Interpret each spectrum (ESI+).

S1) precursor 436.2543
strong (>30%): 101.060 [C5H9O2+] 109.065 [C7H9O+] 111.081 [C7H11O+] 113.060 [C6H9O2+] 115.075 [C6H11O2+] 123.080 [C8H11O+] 141.091 [C8H13O2+]
medium (5-30%): 107.086 [C8H11+] 109.101 [C8H13+] 111.044 [C6H7O2+] 121.101 [C9H13+] 125.060 [C7H9O2+] 131.070 [C6H11O3+] 137.096 [C9H13O+] 139.076 [C8H11O2+] 153.091 [C9H13O2+] 157.086 [C8H13O3+] 169.086 [C9H13O3+]
Annotation?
Likely formula C20H34O9 ([M+NH4]+, ion C20H38NO9+). Confidence 0.91. RT = 423 s

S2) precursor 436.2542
strong (>30%): 101.060 [C5H9O2+] 109.065 [C7H9O+] 111.081 [C7H11O+] 113.060 [C6H9O2+] 115.075 [C6H11O2+] 123.081 [C8H11O+]
medium (5-30%): 109.101 [C8H13+] 119.086 [C9H11+] 121.101 [C9H13+] 125.060 [C7H9O2+] 125.096 [C8H13O+] 131.070 [C6H11O3+] 137.096 [C9H13O+] 139.075 [C8H11O2+] 141.091 [C8H13O2+] 157.086 [C8H13O3+] 169.086 [C9H13O3+] 179.107 [C11H15O2+]
Which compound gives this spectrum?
Likely formula C20H34O9 ([M+NH4]+, ion C20H38NO9+). Confidence 0.91. RT = 428 s

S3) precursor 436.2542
strong (>30%): 101.060 [C5H9O2+] 109.065 [C7H9O+] 111.081 [C7H11O+] 113.060 [C6H9O2+] 115.075 [C6H11O2+] 123.081 [C8H11O+] 157.086 [C8H13O3+]
medium (5-30%): 109.101 [C8H13+] 111.044 [C6H7O2+] 121.101 [C9H13+] 125.060 [C7H9O2+] 127.075 [C7H11O2+] 131.070 [C6H11O3+] 137.096 [C9H13O+] 139.075 [C8H11O2+] 141.091 [C8H13O2+] 153.091 [C9H13O2+] 169.086 [C9H13O3+]
Which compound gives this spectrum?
Likely formula C20H34O9 ([M+NH4]+, ion C20H38NO9+). Confidence 0.91. RT = 433 s

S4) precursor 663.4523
strong (>30%): 495.267 [C30H40O4P+] 551.329 [C34H48O4P+]
medium (5-30%): 439.204 [C26H32O4P+] 496.270 552.333 607.392 [C38H56O4P+ (C4H8 lost)]
weak (<5%): 123.042 123.080 523.472
What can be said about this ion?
Formula C42H63O4P, ion [M+H]+. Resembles Tris(2,4-di-tert-butylphenyl)phosphate (CC(C)(C)c1ccc(OP(=O)(Oc2ccc(C(C)(C)C)cc2C(C)(C)C)Oc2ccc(C(C)(C)C)cc2C(C)(C)C)c(C(C)(C)C)c1) but not peak for peak; possibly an isomer. (Organic acids and derivatives > Organic phosphoric acids and derivatives). RT = 504 s

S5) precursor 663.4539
strong (>30%): 495.267 [C30H40O4P+] 551.329 [C34H48O4P+]
medium (5-30%): 439.204 [C26H32O4P+] 496.270 552.333 607.392 [C38H56O4P+ (C4H8 lost)]
What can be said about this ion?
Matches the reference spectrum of Tris(2,4-di-tert-butylphenyl)phosphate. Formula C42H63O4P, ion [M+H]+, structure CC(C)(C)c1ccc(OP(=O)(Oc2ccc(C(C)(C)C)cc2C(C)(C)C)Oc2ccc(C(C)(C)C)cc2C(C)(C)C)c(C(C)(C)C)c1. Class: Organic acids and derivatives > Organic phosphoric acids and derivatives. RT = 509 s

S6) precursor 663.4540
strong (>30%): 495.266 [C30H40O4P+] 551.329 [C34H48O4P+]
medium (5-30%): 439.204 [C26H32O4P+] 496.270 552.332 607.391 [C38H56O4P+ (C4H8 lost)]
What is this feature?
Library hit: Tris(2,4-di-tert-butylphenyl)phosphate; C42H63O4P; [M+H]+; CC(C)(C)c1ccc(OP(=O)(Oc2ccc(C(C)(C)C)cc2C(C)(C)C)Oc2ccc(C(C)(C)C)cc2C(C)(C)C)c(C(C)(C)C)c1. RT = 519 s

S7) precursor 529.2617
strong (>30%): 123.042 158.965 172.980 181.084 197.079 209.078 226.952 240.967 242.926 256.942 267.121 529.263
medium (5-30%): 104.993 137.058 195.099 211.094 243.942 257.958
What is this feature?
Not annotated. RT = 646 s

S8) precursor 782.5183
strong (>30%): 264.269 [C18H34N+] 504.478 [C33H62NO2+] 522.489 [C33H64NO3+]
medium (5-30%): 265.272 282.243 [C17H32NO2+] 486.468 [C33H60NO+] 505.482 523.492
weak (<5%): 258.243 [C15H32NO2+] 276.269 [C19H34N+] 474.467 [C32H60NO+]
Best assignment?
[M+H]+ of PI-Cer 33:1;O3, C39H76NO12P. Confidence 0.94. RT = 647 s

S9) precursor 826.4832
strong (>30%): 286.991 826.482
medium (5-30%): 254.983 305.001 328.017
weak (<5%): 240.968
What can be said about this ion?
No confident match or formula. RT = 647 s

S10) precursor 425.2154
strong (>30%): 123.042 [C5H8NaO2+] 137.057 [C6H10NaO2+] 181.084 [C8H14NaO3+] 237.110 [C11H18NaO4+] 295.152 [C14H24NaO5+] 425.215 [precursor]
medium (5-30%): 121.063 [C6H10NaO+] 177.089 [C9H14NaO2+] 179.068 [C8H12NaO3+] 179.105 [C9H16NaO2+] 193.084 [C9H14NaO3+] 195.099 [C9H16NaO3+] 197.079 [C8H14NaO4+] 209.079 [C9H14NaO4+] 223.094 [C10H16NaO4+] 235.131 [C12H20NaO3+] 253.105 [C11H18NaO5+] 293.136 [C14H22NaO5+]
What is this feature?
Likely formula C20H34O8 ([M+Na]+, ion C20H34NaO8+). Confidence 0.93. RT = 648 s

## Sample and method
Source: Flavobacterium sp. GV030
Mass spectrometer: Q Exactive
This injection: medium: R2A; extract: methanol-water (1:1); method: C18 reverse phase, positive mode, Q Exactive; material: culture supernatant; strain: Flavobacterium sp. GV030
Project: Populus trees 153 microbial isolates
Repository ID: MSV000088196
